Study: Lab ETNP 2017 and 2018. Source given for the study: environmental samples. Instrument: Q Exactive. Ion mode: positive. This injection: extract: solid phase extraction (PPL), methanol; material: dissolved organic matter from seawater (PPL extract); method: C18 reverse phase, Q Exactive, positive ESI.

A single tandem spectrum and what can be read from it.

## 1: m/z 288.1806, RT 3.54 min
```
88.0394; 20% [C3H6NO2+]
142.0863; 12% [C7H12NO2+]
147.1169; 4% [C11H15+]
189.1270; 4% [C13H17O+]
192.1384; 7% [C12H18NO+]
210.1491; 14% [C12H20NO2+]
228.1596; 9% [C12H22NO3+]
252.1588; 4% [C14H22NO3+]
270.1701; 30% [C14H24NO4+]
288.1801; 100% [C14H26NO5+ (precursor)]
```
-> Ion formula C14H26NO5+; adduct and structure open.
